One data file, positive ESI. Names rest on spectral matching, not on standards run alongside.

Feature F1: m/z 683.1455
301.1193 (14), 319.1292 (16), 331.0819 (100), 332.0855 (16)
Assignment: Composition C29H31O19+; not identified further. Class: Flavonoids. tR 3.4 min.
Peak assignments: 331.0819 C17H15O7+

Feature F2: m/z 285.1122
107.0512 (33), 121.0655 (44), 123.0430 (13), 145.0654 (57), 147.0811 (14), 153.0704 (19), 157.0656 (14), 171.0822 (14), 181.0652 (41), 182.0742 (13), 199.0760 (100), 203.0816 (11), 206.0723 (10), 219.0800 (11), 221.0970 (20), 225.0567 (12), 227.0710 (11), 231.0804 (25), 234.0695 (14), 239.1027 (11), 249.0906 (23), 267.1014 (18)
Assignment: C17H17O4+; most likely C17H16O4 as [M+H]+. No structure assigned. tR 3.5 min.
Peak assignments: 267.1014 C17H15O3+ loss of H2O; 249.0906 C17H13O2+ loss of 2 H2O; 231.0804 C17H11O+ loss of 3 H2O; 227.0710 C14H11O3+ loss of C3H6O; 225.0567 C14H9O3+ loss of C3H8O; 221.0970 C16H13O+ loss of CH2O2 + H2O; 219.0800 C16H11O+ loss of CH6O3; 199.0760 C13H11O2+ loss of C4H6O2; 181.0652 C13H9O+ loss of C4H8O3; 171.0822 C12H11O+ loss of C5H6O3; 157.0656 C11H9O+ loss of C6H8O3; 153.0704 C12H9+ loss of C5H8O4; 147.0811 C10H11O+ loss of C7H6O3; 145.0654 C10H9O+ loss of C7H8O3; 121.0655 C8H9O+ loss of C9H8O3

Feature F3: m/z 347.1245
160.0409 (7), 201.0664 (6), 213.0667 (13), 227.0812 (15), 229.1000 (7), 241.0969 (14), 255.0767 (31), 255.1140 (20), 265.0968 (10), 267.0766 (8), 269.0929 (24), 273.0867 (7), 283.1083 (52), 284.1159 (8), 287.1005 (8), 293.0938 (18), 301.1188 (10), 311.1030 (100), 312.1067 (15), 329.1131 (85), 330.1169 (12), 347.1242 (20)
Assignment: Composition C17H19N2O6+; not identified further. tR 3.5 min.
Peak assignments: 347.1242 C17H19N2O6+ (precursor); 329.1131 C17H17N2O5+ loss of H2O; 311.1030 C17H15N2O4+ loss of 2 H2O; 301.1188 C16H17N2O4+ loss of CH2O2; 293.0938 C17H13N2O3+ loss of 3 H2O; 283.1083 C16H15N2O3+ loss of CH2O2 + H2O; 273.0867 C14H13N2O4+ loss of C3H6O2; 269.0929 C15H13N2O3+ loss of C2H6O3; 267.0766 C15H11N2O3+ loss of C2H8O3; 255.1140 C15H15N2O2+ loss of C2H4O4; 255.0767 C14H11N2O3+ loss of C3H8O3; 241.0969 C14H13N2O2+ loss of C3H6O4; 229.1000 C13H13N2O2+ loss of C4H6O4; 227.0812 C13H11N2O2+ loss of C4H8O4; 213.0667 C12H9N2O2+ loss of C5H10O4; 201.0664 C11H9N2O2+ loss of C6H10O4; 160.0409 C9H6NO2+ loss of C8H13NO4

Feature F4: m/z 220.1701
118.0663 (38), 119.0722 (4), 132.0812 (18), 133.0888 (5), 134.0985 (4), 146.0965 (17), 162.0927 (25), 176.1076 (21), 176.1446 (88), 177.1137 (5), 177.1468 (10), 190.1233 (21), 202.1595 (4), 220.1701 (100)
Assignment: C14H22NO+; most likely C14H21NO as [M+H]+. No structure assigned. tR 3.5 min.
Peak assignments: 220.1701 C14H22NO+ (precursor); 202.1595 C14H20N+ loss of H2O; 190.1233 C12H16NO+ loss of C2H6; 176.1446 C12H18N+ loss of C2H4O; 176.1076 C11H14NO+ loss of C3H8; 162.0927 C10H12NO+ loss of C4H10; 146.0965 C10H12N+ loss of C4H10O; 134.0985 C9H12N+ loss of C5H10O; 132.0812 C9H10N+ loss of C5H12O; 118.0663 C8H8N+ loss of C6H14O
Possible structures for C14H21NO [M+H]+ (probability): 4-(4-butylphenyl)morpholine, CCCCc1ccc(N2CCOCC2)cc1, p=0.14; 4-[4-(2-methylpropyl)phenyl]morpholine, CC(C)Cc1ccc(N2CCOCC2)cc1, p=0.05; 4-[3-(2-methylpropyl)phenyl]morpholine, CC(C)Cc1cccc(N2CCOCC2)c1, p=0.04; none of these, p=0.77

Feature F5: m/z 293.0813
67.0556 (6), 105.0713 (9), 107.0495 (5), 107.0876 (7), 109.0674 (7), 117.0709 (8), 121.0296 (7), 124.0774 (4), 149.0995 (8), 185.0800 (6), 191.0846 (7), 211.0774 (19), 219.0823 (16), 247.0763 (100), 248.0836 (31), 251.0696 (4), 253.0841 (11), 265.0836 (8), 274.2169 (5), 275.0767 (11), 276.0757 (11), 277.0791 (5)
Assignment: Composition C18H13O4+; not identified further. tR 3.5 min.
Peak assignments: 247.0763 C17H11O2+ loss of CH2O2; 219.0823 C16H11O+ loss of C2H2O3; 211.0774 C14H11O2+ loss of C4H2O2; 121.0296 C7H5O2+ loss of C11H8O2; 107.0495 C7H7O+ loss of C11H6O3
Possible structures for C18H12O4 [M+H]+ (probability): 2,3-bis(4-hydroxyphenyl)cyclohexa-2,5-diene-1,4-dione, O=C1C=CC(=O)C(c2ccc(O)cc2)=C1c1ccc(O)cc1, p=0.06; 4,5,9-trihydroxy-2-methylbenzo[b]fluoren-10-one, Cc1cc(O)c2c(c1)C=C1C(=O)c3c(O)cccc3C(O)=C12, p=0.04; none of these, p=0.90

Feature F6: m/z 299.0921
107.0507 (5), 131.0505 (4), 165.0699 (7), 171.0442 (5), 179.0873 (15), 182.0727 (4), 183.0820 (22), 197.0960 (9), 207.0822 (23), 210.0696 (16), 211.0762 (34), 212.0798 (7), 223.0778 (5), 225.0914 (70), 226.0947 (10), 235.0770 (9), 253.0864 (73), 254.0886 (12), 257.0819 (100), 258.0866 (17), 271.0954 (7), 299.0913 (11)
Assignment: Composition C17H15O5+; not identified further. tR 3.5 min.
Peak assignments: 299.0913 C17H15O5+ (precursor); 257.0819 C15H13O4+ loss of C2H2O; 253.0864 C16H13O3+ loss of CH2O2; 235.0770 C16H11O2+ loss of CH2O2 + H2O; 225.0914 C15H13O2+ loss of C2H2O3; 223.0778 C15H11O2+ loss of C2H4O3; 211.0762 C14H11O2+ loss of C3H4O3; 207.0822 C15H11O+ loss of C2H4O4; 197.0960 C14H13O+ loss of C3H2O4; 183.0820 C13H11O+ loss of C4H4O4; 179.0873 C14H11+ loss of C3H4O5; 171.0442 C11H7O2+ loss of C6H8O3; 165.0699 C13H9+ loss of C4H6O5; 131.0505 C9H7O+ loss of C8H8O4; 107.0507 C7H7O+ loss of C10H8O4

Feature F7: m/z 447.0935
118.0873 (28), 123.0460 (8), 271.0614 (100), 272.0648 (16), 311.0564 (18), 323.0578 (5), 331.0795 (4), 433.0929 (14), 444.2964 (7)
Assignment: Composition C21H19O11+; not identified further. Class: Flavonoids. tR 3.7 min.
Peak assignments: 323.0578 C18H11O6+ loss of C3H8O5; 311.0564 C17H11O6+ loss of C4H8O5; 271.0614 C15H11O5+ loss of C6H8O6; 123.0460 C7H7O2+

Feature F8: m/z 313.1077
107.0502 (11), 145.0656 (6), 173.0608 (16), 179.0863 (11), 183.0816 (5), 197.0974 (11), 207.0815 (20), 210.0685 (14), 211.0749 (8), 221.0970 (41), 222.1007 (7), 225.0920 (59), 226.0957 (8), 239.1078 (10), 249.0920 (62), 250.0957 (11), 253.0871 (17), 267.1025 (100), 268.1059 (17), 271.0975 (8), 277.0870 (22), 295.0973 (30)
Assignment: Composition C18H17O5+; not identified further. tR 3.7 min.
Peak assignments: 295.0973 C18H15O4+ loss of H2O; 277.0870 C18H13O3+ loss of 2 H2O; 271.0975 C16H15O4+ loss of C2H2O; 267.1025 C17H15O3+ loss of CH2O2; 253.0871 C16H13O3+ loss of C2H4O2; 249.0920 C17H13O2+ loss of CH2O2 + H2O; 239.1078 C16H15O2+ loss of C2H2O3; 225.0920 C15H13O2+ loss of C3H4O3; 221.0970 C16H13O+ loss of C2H4O4; 211.0749 C14H11O2+ loss of C4H6O3; 207.0815 C15H11O+ loss of C3H6O4; 197.0974 C14H13O+ loss of C4H4O4; 183.0816 C13H11O+ loss of C5H6O4; 179.0863 C14H11+ loss of C4H6O5; 173.0608 C11H9O2+ loss of C7H8O3; 145.0656 C10H9O+ loss of C8H8O4; 107.0502 C7H7O+

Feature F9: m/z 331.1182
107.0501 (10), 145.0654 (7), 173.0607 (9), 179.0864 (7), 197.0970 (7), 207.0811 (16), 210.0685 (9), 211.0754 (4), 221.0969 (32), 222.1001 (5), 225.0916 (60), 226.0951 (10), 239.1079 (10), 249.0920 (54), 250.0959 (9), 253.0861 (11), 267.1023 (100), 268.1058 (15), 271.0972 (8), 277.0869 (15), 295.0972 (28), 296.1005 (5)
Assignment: C18H19O6+; most likely C18H18O6 as [M+H]+. No structure assigned. tR 3.7 min.
Peak assignments: 295.0972 C18H15O4+ loss of 2 H2O; 277.0869 C18H13O3+ loss of 3 H2O; 271.0972 C16H15O4+ loss of C2H4O2; 267.1023 C17H15O3+ loss of CH2O2 + H2O; 253.0861 C16H13O3+ loss of C2H6O3; 249.0920 C17H13O2+ loss of CH6O4; 239.1079 C16H15O2+ loss of C2H4O4; 225.0916 C15H13O2+ loss of C3H6O4; 221.0969 C16H13O+ loss of C2H6O5; 211.0754 C14H11O2+ loss of C4H8O4; 207.0811 C15H11O+ loss of C3H8O5; 197.0970 C14H13O+ loss of C4H6O5; 179.0864 C14H11+ loss of C4H8O6; 173.0607 C11H9O2+ loss of C7H10O4; 145.0654 C10H9O+ loss of C8H10O5; 107.0501 C7H7O+

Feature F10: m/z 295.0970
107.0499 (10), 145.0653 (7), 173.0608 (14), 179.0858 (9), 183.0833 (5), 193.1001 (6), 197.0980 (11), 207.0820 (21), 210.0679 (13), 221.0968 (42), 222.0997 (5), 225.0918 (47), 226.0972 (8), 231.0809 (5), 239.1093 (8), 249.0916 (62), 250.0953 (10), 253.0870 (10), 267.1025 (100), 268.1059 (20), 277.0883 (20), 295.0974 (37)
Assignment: Composition C18H15O4+; not identified further. tR 3.8 min.
Peak assignments: 295.0974 C18H15O4+ (precursor); 277.0883 C18H13O3+ loss of H2O; 267.1025 C17H15O3+ loss of CO; 253.0870 C16H13O3+ loss of C2H2O; 249.0916 C17H13O2+ loss of CH2O2; 239.1093 C16H15O2+ loss of C2O2; 231.0809 C17H11O+ loss of CH2O2 + H2O; 225.0918 C15H13O2+ loss of C3H2O2; 221.0968 C16H13O+ loss of C2H2O3; 207.0820 C15H11O+ loss of C3H4O3; 197.0980 C14H13O+ loss of C4H2O3; 179.0858 C14H11+ loss of C4H4O4; 173.0608 C11H9O2+ loss of C7H6O2; 145.0653 C10H9O+ loss of C8H6O3; 107.0499 C7H7O+ loss of C11H8O3

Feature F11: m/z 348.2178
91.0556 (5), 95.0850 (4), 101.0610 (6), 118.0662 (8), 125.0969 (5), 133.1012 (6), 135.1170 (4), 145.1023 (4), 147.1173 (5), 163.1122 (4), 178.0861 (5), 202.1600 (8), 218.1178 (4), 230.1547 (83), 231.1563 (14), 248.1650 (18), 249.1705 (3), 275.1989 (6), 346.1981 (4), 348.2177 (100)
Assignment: Composition C20H30NO4+; not identified further. tR 3.9 min.
Peak assignments: 348.2177 C20H30NO4+ (precursor); 248.1650 C15H22NO2+ loss of C5H8O2; 230.1547 C15H20NO+ loss of C5H10O3; 218.1178 C13H16NO2+ loss of C7H14O2; 202.1600 C14H20N+ loss of C6H10O4; 178.0861 C10H12NO2+ loss of C10H18O2; 163.1122 C11H15O+ loss of C9H15NO3; 147.1173 C11H15+; 145.1023 C11H13+; 135.1170 C10H15+; 133.1012 C10H13+; 125.0969 C8H13O+; 118.0662 C8H8N+; 101.0610 C5H9O2+; 95.0850 C7H11+; 91.0556 C7H7+

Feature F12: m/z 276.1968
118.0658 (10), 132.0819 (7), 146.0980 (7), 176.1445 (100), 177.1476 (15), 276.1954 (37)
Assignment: Composition C17H26NO2+; not identified further. tR 3.9 min.
Peak assignments: 276.1954 C17H26NO2+ (precursor); 176.1445 C12H18N+ loss of C5H8O2; 146.0980 C10H12N+ loss of C7H14O2; 132.0819 C9H10N+ loss of C8H16O2; 118.0658 C8H8N+ loss of C9H18O2

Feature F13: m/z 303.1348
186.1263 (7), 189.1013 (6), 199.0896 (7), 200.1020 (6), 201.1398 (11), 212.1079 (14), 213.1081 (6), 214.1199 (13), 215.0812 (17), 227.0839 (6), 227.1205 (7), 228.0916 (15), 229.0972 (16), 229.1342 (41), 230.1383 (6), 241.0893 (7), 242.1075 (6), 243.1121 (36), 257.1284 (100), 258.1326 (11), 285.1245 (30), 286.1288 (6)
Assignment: C16H19N2O4+; most likely C16H18N2O4 as [M+H]+. No structure assigned. tR 3.9 min.
Peak assignments: 285.1245 C16H17N2O3+ loss of H2O; 257.1284 C15H17N2O2+ loss of CH2O2; 241.0893 C15H13O3+ loss of CH6N2O; 229.1342 C14H17N2O+ loss of C2H2O3; 229.0972 C13H13N2O2+ loss of C3H6O2; 227.1205 C14H15N2O+ loss of C2H4O3; 227.0839 C13H11N2O2+ loss of C3H8O2; 215.0812 C12H11N2O2+ loss of C4H8O2; 212.1079 C14H14NO+ loss of C2H5NO3; 201.1398 C13H17N2+ loss of C3H2O4
Possible structures for C16H18N2O4 [M+H]+ (probability): C=CC1=C(C)C(=O)NC1=CC1=C(C)C(CCC(=O)O)C(=O)N1, p=0.14; C=CC1=C(C)C(=CC2=C(C)C(CCC(=O)O)C(=O)N2)NC1=O, p=0.13; none of these, p=0.73

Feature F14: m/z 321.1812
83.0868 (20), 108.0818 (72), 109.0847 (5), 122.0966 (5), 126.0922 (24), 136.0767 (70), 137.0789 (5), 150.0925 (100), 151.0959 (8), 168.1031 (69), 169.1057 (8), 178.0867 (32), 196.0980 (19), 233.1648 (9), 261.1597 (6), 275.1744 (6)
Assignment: C17H25N2O4+; most likely C17H24N2O4 as [M+H]+. No structure assigned. tR 4.0 min.
Peak assignments: 261.1597 C15H21N2O2+ loss of C2H4O2; 233.1648 C14H21N2O+ loss of C3H4O3; 196.0980 C10H14NO3+ loss of C7H11NO; 178.0867 C10H12NO2+ loss of C7H13NO2; 168.1031 C9H14NO2+ loss of C8H11NO2; 150.0925 C9H12NO+ loss of C8H13NO3; 136.0767 C8H10NO+ loss of C9H15NO3; 126.0922 C7H12NO+ loss of C10H13NO3; 122.0966 C8H12N+ loss of C9H13NO4; 108.0818 C7H10N+; 83.0868 C6H11+

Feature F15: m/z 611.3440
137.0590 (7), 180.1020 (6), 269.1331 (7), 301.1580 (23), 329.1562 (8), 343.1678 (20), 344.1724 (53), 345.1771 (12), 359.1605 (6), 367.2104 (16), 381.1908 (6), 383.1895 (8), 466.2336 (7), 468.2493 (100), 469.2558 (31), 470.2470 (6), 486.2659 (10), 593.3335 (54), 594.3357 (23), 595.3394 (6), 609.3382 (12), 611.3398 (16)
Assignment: C33H47N4O7+; most likely C33H46N4O7 as [M+H]+. No structure assigned. Class: Tetrapyrroles and derivatives. tR 4.1 min.
Peak assignments: 593.3335 C33H45N4O6+ loss of H2O; 468.2493 C26H34N3O5+ loss of C7H13NO2; 466.2336 C26H32N3O5+ loss of C7H15NO2; 383.1895 C23H27O5+; 381.1908 C20H29O7+; 344.1724 C16H26NO7+; 343.1678 C19H23N2O4+; 329.1562 C23H21O2+; 301.1580 C17H21N2O3+; 269.1331 C21H17+; 180.1020 C10H14NO2+
Possible structures for C33H46N4O7 [M+H]+ (probability): CCC1C(C=C2NC(Cc3[nH]c(CC4NC(=O)C(C(C)O)=C4C)c(C)c3CCC(=O)O)=C(CCC(=O)O)C2C)NC(=O)C1C, p=0.06; CC=C1C(O)NC(Cc2[nH]c(C=c3[nH]c(=C(O)C4NC(=O)C(C)C4CC)c(C)c3CCC(=O)O)c(CCC(=O)O)c2C)C1C, p=0.06; none of these, p=0.88

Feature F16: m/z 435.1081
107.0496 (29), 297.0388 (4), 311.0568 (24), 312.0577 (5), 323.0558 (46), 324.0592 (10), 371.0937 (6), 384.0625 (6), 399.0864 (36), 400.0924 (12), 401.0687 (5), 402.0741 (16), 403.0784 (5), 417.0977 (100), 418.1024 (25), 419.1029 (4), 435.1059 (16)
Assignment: C24H19O8+; most likely C24H18O8 as [M+H]+. No structure assigned. tR 4.1 min.
Peak assignments: 435.1059 C24H19O8+ (precursor); 417.0977 C24H17O7+ loss of H2O; 401.0687 C23H13O7+ loss of CH6O; 399.0864 C24H15O6+ loss of 2 H2O; 371.0937 C23H15O5+ loss of CH2O2 + H2O; 323.0558 C18H11O6+ loss of C6H8O2; 311.0568 C17H11O6+ loss of C7H8O2; 297.0388 C16H9O6+ loss of C8H10O2; 107.0496 C7H7O+

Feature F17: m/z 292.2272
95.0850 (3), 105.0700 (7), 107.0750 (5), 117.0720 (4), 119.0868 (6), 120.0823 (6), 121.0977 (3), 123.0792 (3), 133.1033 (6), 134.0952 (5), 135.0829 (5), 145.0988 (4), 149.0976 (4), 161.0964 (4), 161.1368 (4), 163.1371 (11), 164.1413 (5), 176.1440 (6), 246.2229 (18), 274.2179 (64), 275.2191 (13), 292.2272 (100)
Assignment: C18H30NO2+; most likely C18H29NO2 as [M+H]+. No structure assigned. tR 4.3 min.
Peak assignments: 292.2272 C18H30NO2+ (precursor); 274.2179 C18H28NO+ loss of H2O; 246.2229 C17H28N+ loss of CH2O2; 176.1440 C12H18N+ loss of C6H12O2; 161.0964 C11H13O+ loss of C7H17NO; 149.0976 C10H13O+ loss of C8H17NO; 133.1033 C10H13+ loss of C8H17NO2; 120.0823 C8H10N+ loss of C10H20O2; 119.0868 C9H11+ loss of C9H19NO2; 105.0700 C8H9+ loss of C10H21NO2; 95.0850 C7H11+ loss of C11H19NO2

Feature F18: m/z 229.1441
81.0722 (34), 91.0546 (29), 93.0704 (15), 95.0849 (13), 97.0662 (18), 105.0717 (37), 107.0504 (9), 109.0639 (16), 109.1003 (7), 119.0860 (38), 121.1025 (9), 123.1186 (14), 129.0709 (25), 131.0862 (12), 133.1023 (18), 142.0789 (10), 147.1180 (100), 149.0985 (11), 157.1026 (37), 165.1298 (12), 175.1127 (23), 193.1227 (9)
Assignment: [M+H]+ of C12H20O4. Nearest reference: FA 12:2;O2; the fit is partial. Compound class: fatty acid. tR 4.3 min.
Peak assignments: 193.1227 C12H17O2+ loss of 2 H2O; 175.1127 C12H15O+ loss of 3 H2O; 157.1026 C12H13+ loss of H8O4; 147.1180 C11H15+ loss of CH6O4; 133.1023 C10H13+ loss of C2H8O4; 131.0862 C10H11+ loss of C2H10O4; 129.0709 C10H9+ loss of C2H12O4; 123.1186 C9H15+ loss of C3H6O4; 121.1025 C9H13+ loss of C3H8O4; 119.0860 C9H11+ loss of C3H10O4; 105.0717 C8H9+ loss of C4H12O4; 97.0662 C6H9O+ loss of C6H12O3; 95.0849 C7H11+ loss of C5H10O4; 93.0704 C7H9+ loss of C5H12O4; 91.0546 C7H7+ loss of C5H14O4

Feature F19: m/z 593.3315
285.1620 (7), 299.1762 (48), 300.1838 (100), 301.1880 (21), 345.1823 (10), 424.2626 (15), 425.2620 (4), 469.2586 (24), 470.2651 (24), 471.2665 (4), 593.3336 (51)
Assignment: C33H45N4O6+; most likely C33H44N4O6 as [M+H]+. No structure assigned. Class: Tetrapyrroles and derivatives. tR 4.4 min.
Peak assignments: 593.3336 C33H45N4O6+ (precursor); 470.2651 C26H36N3O5+ loss of C7H9NO; 469.2586 C28H37O6+ loss of C5H8N4; 425.2620 C29H33N2O+ loss of C4H12N2O5; 345.1823 C19H25N2O4+; 300.1838 C15H26NO5+; 299.1762 C18H23N2O2+; 285.1620 C17H21N2O2+
Possible structures for C33H44N4O6 [M+H]+ (probability): Urobilinogen, CCC1=C(C)C(Cc2[nH]c(Cc3[nH]c(CC4NC(=O)C(C)=C4CC)c(C)c3CCC(=O)O)c(CCC(=O)O)c2C)NC1=O, p=0.49; CCC=C(C)C(Cc1[nH]c(C=C2N=C(CC3NC(=O)C(C)=C3CC)C(C)=C2CCC(=O)O)c(CCC(=O)O)c1C)NC=O, p=0.04; none of these, p=0.47

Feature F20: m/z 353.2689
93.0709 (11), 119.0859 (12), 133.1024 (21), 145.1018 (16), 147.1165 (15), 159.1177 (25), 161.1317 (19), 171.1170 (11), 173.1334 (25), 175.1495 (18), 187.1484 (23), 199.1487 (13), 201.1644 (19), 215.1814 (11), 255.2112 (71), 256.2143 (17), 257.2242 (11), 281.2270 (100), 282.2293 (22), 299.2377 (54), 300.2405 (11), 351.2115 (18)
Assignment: C21H37O4+; most likely C21H36O4 as [M+H]+. No structure assigned. Class: Steroids and steroid derivatives. tR 4.5 min.
Peak assignments: 299.2377 C21H31O+ loss of 3 H2O; 281.2270 C21H29+ loss of H8O4; 255.2112 C19H27+ loss of C2H10O4; 187.1484 C14H19+ loss of C7H18O4; 175.1495 C13H19+ loss of C8H18O4; 173.1334 C13H17+ loss of C8H20O4; 171.1170 C13H15+ loss of C8H22O4; 159.1177 C12H15+ loss of C9H22O4; 147.1165 C11H15+; 145.1018 C11H13+; 133.1024 C10H13+; 119.0859 C9H11+; 93.0709 C7H9+

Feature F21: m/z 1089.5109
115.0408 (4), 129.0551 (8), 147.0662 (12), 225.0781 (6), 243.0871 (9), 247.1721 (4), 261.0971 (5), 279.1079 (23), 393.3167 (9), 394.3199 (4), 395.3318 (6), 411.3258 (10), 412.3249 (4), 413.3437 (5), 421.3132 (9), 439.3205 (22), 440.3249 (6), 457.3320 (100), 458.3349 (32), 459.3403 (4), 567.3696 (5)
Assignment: Level 2: 3-GluA-28-Xyl(1-4)Rha(1-2)Ara Medicagenic acid (NMR) | C52H80O24 | [M+H]+ | CC1OC(OC2C(OC(=O)C34CCC(C)(C)CC3C3=CCC5C6(C)CC(O)C(OC7OC(C(=O)O)C(O)C(O)C7O)C(C)(C(=O)O)C6CCC5(C)C3(C)CC4)OCC(O)C2O)C(O)C(O)C1OC1OCC(O)C(O)C1O Stereochemistry is not determined. Belongs to Lipids and lipid-like molecules > Prenol lipids. tR 4.6 min.
Peak assignments: 457.3320 C29H45O4+; 439.3205 C29H43O3+; 421.3132 C29H41O2+; 413.3437 C28H45O2+; 411.3258 C28H43O2+; 395.3318 C28H43O+; 393.3167 C28H41O+; 279.1079 C11H19O8+; 261.0971 C11H17O7+; 247.1721 C16H23O2+; 243.0871 C11H15O6+; 225.0781 C11H13O5+; 147.0662 C6H11O4+; 129.0551 C6H9O3+; 115.0408 C5H7O3+

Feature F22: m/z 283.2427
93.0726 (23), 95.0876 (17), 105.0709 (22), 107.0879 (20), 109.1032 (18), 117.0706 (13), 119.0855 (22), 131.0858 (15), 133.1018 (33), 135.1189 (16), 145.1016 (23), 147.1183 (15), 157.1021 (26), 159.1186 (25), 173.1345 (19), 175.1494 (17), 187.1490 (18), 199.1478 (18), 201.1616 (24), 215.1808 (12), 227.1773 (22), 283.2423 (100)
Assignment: Composition C21H31+; not identified further. tR 5.0 min.
Peak assignments: 283.2423 C21H31+ (precursor); 215.1808 C16H23+ loss of C5H8; 199.1478 C15H19+ loss of C6H12; 187.1490 C14H19+ loss of C7H12; 175.1494 C13H19+ loss of C8H12; 173.1345 C13H17+ loss of C8H14; 159.1186 C12H15+ loss of C9H16; 157.1021 C12H13+ loss of C9H18; 147.1183 C11H15+ loss of C10H16; 145.1016 C11H13+ loss of C10H18; 135.1189 C10H15+ loss of C11H16; 133.1018 C10H13+ loss of C11H18; 131.0858 C10H11+ loss of C11H20; 119.0855 C9H11+ loss of C12H20; 117.0706 C9H9+ loss of C12H22; 105.0709 C8H9+ loss of C13H22
Possible structures for C21H34O2 [M+H-2H2O]+ (probability): C=CC1CCC2C3C(O)CC4CC(O)CCC4(C)C3CCC12C, p=0.15; C=CC1CCC2C3CCC4CC(O)CCC4(C)C3CC(O)C12C, p=0.09; none of these, p=0.76

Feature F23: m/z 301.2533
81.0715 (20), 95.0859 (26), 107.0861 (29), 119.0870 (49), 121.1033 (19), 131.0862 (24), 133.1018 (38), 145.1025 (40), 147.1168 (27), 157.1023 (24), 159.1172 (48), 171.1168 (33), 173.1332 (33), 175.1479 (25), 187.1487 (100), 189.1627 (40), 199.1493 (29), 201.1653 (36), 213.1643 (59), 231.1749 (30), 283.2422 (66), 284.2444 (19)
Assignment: Composition C21H33O+; not identified further. tR 5.0 min.
Peak assignments: 283.2422 C21H31+ loss of H2O; 231.1749 C16H23O+ loss of C5H10; 213.1643 C16H21+ loss of C5H12O; 201.1653 C15H21+ loss of C6H12O; 199.1493 C15H19+ loss of C6H14O; 187.1487 C14H19+ loss of C7H14O; 175.1479 C13H19+ loss of C8H14O; 173.1332 C13H17+ loss of C8H16O; 171.1168 C13H15+ loss of C8H18O; 159.1172 C12H15+ loss of C9H18O; 157.1023 C12H13+ loss of C9H20O; 147.1168 C11H15+ loss of C10H18O; 145.1025 C11H13+ loss of C10H20O; 133.1018 C10H13+ loss of C11H20O; 131.0862 C10H11+ loss of C11H22O; 119.0870 C9H11+ loss of C12H22O; 107.0861 C8H11+ loss of C13H22O; 95.0859 C7H11+; 81.0715 C6H9+

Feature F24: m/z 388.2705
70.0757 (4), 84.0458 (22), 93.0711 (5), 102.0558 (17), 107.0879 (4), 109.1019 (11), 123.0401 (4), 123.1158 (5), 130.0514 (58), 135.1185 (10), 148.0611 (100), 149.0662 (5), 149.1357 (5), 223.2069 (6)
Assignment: C20H38NO6+; most likely C20H37NO6 as [M+H]+. No structure assigned. Class: Carboxylic acids and derivatives. tR 5.0 min.
Peak assignments: 223.2069 C15H27O+ loss of C5H11NO5; 148.0611 C5H10NO4+; 135.1185 C10H15+; 130.0514 C5H8NO3+; 109.1019 C8H13+; 102.0558 C4H8NO2+; 93.0711 C7H9+; 84.0458 C4H6NO+

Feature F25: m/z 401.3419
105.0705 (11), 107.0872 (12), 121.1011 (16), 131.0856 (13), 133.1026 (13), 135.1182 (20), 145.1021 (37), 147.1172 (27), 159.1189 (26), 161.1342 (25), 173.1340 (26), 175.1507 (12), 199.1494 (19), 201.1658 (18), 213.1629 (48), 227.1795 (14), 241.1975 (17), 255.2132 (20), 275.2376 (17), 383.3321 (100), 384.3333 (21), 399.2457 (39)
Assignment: Composition C27H45O2+; not identified further. Class: Steroids and steroid derivatives. tR 5.5 min.
Peak assignments: 383.3321 C27H43O+ loss of H2O; 275.2376 C19H31O+ loss of C8H14O; 255.2132 C19H27+ loss of C8H18O2; 241.1975 C18H25+ loss of C9H20O2; 227.1795 C17H23+ loss of C10H22O2; 201.1658 C15H21+; 199.1494 C15H19+; 173.1340 C13H17+; 161.1342 C12H17+; 159.1189 C12H15+; 147.1172 C11H15+; 145.1021 C11H13+; 135.1182 C10H15+; 133.1026 C10H13+; 131.0856 C10H11+; 121.1011 C9H13+; 107.0872 C8H11+; 105.0705 C8H9+
Possible structures (probability): 5beta-cholestane-3alpha,7alpha,12alpha,26-tetrol, CC(CO)CCCC(C)C1CCC2C3C(O)CC4CC(O)CCC4(C)C3CC(O)C12C as [M+H-2H2O]+, p=0.49; cholest-5-ene-3beta,7alpha,26-triol, CC(CO)CCCC(C)C1CCC2C3C(O)C=C4CC(O)CCC4(C)C3CCC12C as [M+H-H2O]+, p=0.05; 5alpha-Cholestane-3alpha,7alpha,16alpha,26-tetrol, CC(CO)CCCC(C)C1C(O)CC2C3C(O)CC4CC(O)CCC4(C)C3CCC21C as [M+H-2H2O]+, p=0.03; none of these, p=0.43

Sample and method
Organism or sample type: Diceros bicornis
Instrument: maXis
Study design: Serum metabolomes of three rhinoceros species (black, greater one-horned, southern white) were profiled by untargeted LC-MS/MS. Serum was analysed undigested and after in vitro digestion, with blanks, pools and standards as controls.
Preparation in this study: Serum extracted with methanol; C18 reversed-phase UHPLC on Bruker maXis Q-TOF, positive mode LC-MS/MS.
Sample: extract: methanol; material: serum
Title: SD Zoo - Rhino serum - 2020
